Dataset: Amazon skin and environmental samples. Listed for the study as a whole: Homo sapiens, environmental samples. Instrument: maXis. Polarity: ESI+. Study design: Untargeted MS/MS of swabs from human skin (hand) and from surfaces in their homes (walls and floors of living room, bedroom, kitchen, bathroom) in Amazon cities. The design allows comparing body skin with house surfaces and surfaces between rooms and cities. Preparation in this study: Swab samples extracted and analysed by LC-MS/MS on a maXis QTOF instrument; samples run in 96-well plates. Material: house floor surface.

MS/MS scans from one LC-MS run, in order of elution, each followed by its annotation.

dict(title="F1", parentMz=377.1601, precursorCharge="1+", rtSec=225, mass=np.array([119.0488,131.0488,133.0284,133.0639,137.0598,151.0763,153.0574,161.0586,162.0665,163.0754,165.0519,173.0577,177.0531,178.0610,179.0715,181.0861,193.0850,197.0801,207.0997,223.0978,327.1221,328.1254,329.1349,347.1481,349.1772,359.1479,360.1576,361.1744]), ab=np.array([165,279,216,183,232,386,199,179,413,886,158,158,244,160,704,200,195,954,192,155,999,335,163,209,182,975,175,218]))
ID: Composition C20H25O7+; not identified further. (p = 0.99).
Peak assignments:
  119.0488 C8H7O+
  131.0488 C9H7O+
  133.0284 C8H5O2+
  133.0639 C9H9O+
  137.0598 C8H9O2+
  151.0763 C9H11O2+
  162.0665 C10H10O2+•
  163.0754 C10H11O2+
  179.0715 C10H11O3+
  181.0861 C10H13O3+
  193.0850 C11H13O3+
  197.0801 C10H13O4+
  223.0978 C12H15O4+
  327.1221 C19H19O5+
  347.1481 C19H23O6+
  359.1479 C20H23O6+
  360.1576 C20H24O6+•

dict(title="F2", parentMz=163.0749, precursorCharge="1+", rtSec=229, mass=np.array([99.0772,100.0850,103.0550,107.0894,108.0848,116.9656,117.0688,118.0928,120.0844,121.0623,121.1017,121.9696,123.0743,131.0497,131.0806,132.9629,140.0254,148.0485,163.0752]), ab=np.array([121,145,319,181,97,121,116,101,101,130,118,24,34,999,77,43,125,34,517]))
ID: Composition C10H11O2+; not identified further. (p = 0.92).
Ranked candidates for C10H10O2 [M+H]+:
  1-methoxy-3-methylidene-1H-2-benzofuran, C=C1OC(OC)c2ccccc21, p=14%
  Methylcinnamate, COC(=O)C=Cc1ccccc1, p=10%
  2-Methoxy-4-allylidene-2,5-cyclohexadiene-1-one, C=CC=C1C=CC(=O)C(OC)=C1, p=7%
  other, p=69%
Peak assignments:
  103.0550 C8H7+
  117.0688 C9H9+
  131.0497 C9H7O+
  163.0752 C10H11O2+ precursor

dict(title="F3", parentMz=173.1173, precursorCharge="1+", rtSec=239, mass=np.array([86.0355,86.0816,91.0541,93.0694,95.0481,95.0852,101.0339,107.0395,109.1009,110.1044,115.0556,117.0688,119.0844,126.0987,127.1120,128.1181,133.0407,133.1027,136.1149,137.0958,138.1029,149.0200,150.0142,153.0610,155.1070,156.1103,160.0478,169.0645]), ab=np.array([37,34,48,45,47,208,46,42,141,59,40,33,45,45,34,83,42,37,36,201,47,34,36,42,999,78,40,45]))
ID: Ion C9H17O3+, likely [M+H]+ of C9H16O3; structure open. (p = 0.92).
Ranked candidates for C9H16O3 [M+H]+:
  4-oxononanoic acid, CCCCCC(=O)CCC(=O)O, p=19%
  6-(2-hydroxybutyl)oxan-2-one, CCC(O)CC1CCCC(=O)O1, p=6%
  other, p=75%
Peak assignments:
  91.0541 C7H7+
  93.0694 C7H9+
  95.0481 C6H7O+
  95.0852 C7H11+
  109.1009 C8H13+
  137.0958 C9H13O+
  155.1070 C9H15O2+

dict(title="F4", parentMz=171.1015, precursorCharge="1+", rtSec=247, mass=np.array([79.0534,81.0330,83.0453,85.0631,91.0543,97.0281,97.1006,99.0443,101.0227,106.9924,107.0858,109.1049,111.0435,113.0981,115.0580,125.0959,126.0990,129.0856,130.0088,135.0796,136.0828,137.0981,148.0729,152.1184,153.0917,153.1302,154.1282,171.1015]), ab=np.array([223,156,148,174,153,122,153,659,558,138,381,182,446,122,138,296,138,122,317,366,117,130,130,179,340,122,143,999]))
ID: Composition C9H15O3+; not identified further. (p = 1.00).
Peak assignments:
  79.0534 C6H7+
  81.0330 C5H5O+
  91.0543 C7H7+
  97.0281 C5H5O2+
  97.1006 C7H13+
  99.0443 C5H7O2+
  101.0227 C4H5O3+
  107.0858 C8H11+
  111.0435 C6H7O2+
  125.0959 C8H13O+
  135.0796 C9H11O+
  153.0917 C9H13O2+
  171.1015 C9H15O3+ precursor

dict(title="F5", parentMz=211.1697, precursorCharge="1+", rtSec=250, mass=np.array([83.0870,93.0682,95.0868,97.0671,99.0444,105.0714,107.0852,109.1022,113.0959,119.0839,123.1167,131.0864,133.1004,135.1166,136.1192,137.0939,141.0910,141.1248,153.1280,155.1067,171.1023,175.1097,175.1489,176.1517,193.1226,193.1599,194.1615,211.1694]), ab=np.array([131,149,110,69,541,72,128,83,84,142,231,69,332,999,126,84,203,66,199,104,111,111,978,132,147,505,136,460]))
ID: Ion C13H23O2+, likely [M+H]+ of C13H22O2; structure open. (p = 0.90).
Peak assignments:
  99.0444 C5H7O2+
  107.0852 C8H11+
  109.1022 C8H13+
  113.0959 C7H13O+
  123.1167 C9H15+
  131.0864 C10H11+
  133.1004 C10H13+
  135.1166 C10H15+
  141.0910 C8H13O2+
  153.1280 C10H17O+
  155.1067 C9H15O2+
  175.1489 C13H19+
  193.1599 C13H21O+
  211.1694 C13H23O2+ precursor
